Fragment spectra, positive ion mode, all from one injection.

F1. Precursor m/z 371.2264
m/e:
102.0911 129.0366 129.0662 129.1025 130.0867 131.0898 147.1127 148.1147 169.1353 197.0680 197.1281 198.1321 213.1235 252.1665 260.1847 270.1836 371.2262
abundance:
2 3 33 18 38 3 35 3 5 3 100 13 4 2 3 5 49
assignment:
- - [C5H9N2O2+] [C6H13N2O+] [C6H12NO2+] - [C6H15N2O2+] - - - [C10H17N2O2+] - [C10H17N2O3+] - - - [C17H31N4O5+ precursor]
What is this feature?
Likely formula C17H30N4O5 ([M+H]+, ion C17H31N4O5+). Estimated probability 0.93. Observed at 0.8 min.
Ranked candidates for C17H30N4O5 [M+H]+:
  24% Pyroglutamylisoleucyllysine, CCC(C)C(NC(=O)C1CCC(=O)N1)C(=O)NC(CCCCN)C(=O)O
  18% PyroGlu-Leu-Lys, CC(C)CC(NC(=O)C1CCC(=O)N1)C(=O)NC(CCCCN)C(=O)O
  58% something else

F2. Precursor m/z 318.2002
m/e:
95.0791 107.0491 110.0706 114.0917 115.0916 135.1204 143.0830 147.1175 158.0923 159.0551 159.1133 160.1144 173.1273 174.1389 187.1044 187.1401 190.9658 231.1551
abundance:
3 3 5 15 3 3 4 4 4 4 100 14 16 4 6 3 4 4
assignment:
- - [C5H8N3+] [C6H12NO+] - - - - [C6H12N3O2+] [C9H7N2O+] [C7H15N2O2+] - [C8H17N2O2+] - - - - -
Which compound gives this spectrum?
Likely formula C14H27N3O5 ([M+H]+, ion C14H28N3O5+). Likely class: Carboxylic acids and derivatives. Estimated probability 0.94. Observed at 2.3 min.
Ranked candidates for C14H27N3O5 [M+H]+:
  25% Ser-Val-Leu, CC(C)CC(NC(=O)C(NC(=O)C(N)CO)C(C)C)C(=O)O
  12% Ser-Val-Ile, CCC(C)C(NC(=O)C(NC(=O)C(N)CO)C(C)C)C(=O)O
  63% something else

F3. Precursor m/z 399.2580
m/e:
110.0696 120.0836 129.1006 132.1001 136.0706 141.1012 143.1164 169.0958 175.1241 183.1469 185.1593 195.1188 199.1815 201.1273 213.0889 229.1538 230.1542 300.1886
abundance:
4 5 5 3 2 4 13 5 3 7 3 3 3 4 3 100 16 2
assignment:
- - - - - [C7H13N2O+] [C7H15N2O+] [C8H13N2O2+] - - - - - [C14H17O+] - [C11H21N2O3+] - -
What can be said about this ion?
Likely formula C19H34N4O5 ([M+H]+, ion C19H35N4O5+). Estimated probability 0.94. Observed at 2.8 min.
Ranked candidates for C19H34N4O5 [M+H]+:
  18% CCC(C)C(NC(=O)C1CCCN1C(=O)C(NC(=O)C(C)N)C(C)C)C(=O)O
  82% something else

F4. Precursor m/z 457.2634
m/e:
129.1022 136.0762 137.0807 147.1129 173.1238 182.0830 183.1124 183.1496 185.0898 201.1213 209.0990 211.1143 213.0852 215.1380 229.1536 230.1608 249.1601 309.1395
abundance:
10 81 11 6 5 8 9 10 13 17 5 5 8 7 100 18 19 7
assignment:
[C6H13N2O+] [C8H10NO+] - [C6H15N2O2+] - - [C9H15N2O2+] [C10H19N2O+] - - - - [C9H13N2O4+] [C10H19N2O3+] [C11H21N2O3+] - [C14H21N2O2+] [C10H21N4O7+]
Identity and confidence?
Likely formula C21H36N4O7 ([M+H]+, ion C21H37N4O7+). Likely class: Polypeptides. Estimated probability 0.93. Observed at 2.9 min.

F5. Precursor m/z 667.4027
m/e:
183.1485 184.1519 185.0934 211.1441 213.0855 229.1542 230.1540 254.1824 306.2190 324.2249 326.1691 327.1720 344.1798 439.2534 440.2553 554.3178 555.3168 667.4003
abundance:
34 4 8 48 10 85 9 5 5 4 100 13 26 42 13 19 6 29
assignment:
[C10H19N2O+] - - [C11H19N2O2+] [C9H13N2O4+] [C11H21N2O3+] [C15H20NO+] [C8H24N5O4+] - - [C15H24N3O5+] - [C15H26N3O6+] - - - [C30H43N4O6+] [C32H55N6O9+ precursor]
Which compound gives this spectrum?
Likely formula C32H54N6O9 ([M+H]+, ion C32H55N6O9+). Estimated probability 0.99. Observed at 3.5 min.

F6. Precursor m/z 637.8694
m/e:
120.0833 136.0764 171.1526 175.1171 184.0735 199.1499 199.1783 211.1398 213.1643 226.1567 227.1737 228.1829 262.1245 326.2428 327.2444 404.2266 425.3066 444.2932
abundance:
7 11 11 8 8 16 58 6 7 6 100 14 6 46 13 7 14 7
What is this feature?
No annotation. Observed at 3.7 min.

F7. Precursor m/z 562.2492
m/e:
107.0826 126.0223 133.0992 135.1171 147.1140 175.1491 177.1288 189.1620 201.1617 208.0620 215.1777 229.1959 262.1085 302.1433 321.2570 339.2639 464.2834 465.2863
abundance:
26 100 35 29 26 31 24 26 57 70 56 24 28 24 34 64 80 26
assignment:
- [C2H8NO3S+] - [C10H15+] - [C13H19+] - [C14H21+] - [C7H14NO4S+] [C16H23+] [C17H25+] - [C14H24NO4S+] [C24H33+] - [C26H42NO4S+ (H2O4S lost)] -
What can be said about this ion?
Ion formula C26H44NO8S2+; adduct and structure open. Likely class: Steroids and steroid derivatives. Estimated probability 1.00. Observed at 4.0 min.

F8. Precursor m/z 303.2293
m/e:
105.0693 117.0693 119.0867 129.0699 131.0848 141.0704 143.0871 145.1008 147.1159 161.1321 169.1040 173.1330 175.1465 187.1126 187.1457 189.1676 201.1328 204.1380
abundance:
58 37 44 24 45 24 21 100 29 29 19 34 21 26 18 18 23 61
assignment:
[C8H9+] [C9H9+] - [C10H9+] [C10H11+] [C11H9+] - [C11H13+] [C11H15+] [C12H17+] - [C13H17+] [C13H19+] [C13H15O+] - - - -
Identity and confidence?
Ion formula C20H31O2+; adduct and structure open. Estimated probability 0.92. Observed at 6.2 min.

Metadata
Source given for the study: animalia
Acquired on: maXis
Preparation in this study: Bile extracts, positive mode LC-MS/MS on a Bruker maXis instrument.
Method: positive mode LC-MS/MS, maXis
Material: bile
Title: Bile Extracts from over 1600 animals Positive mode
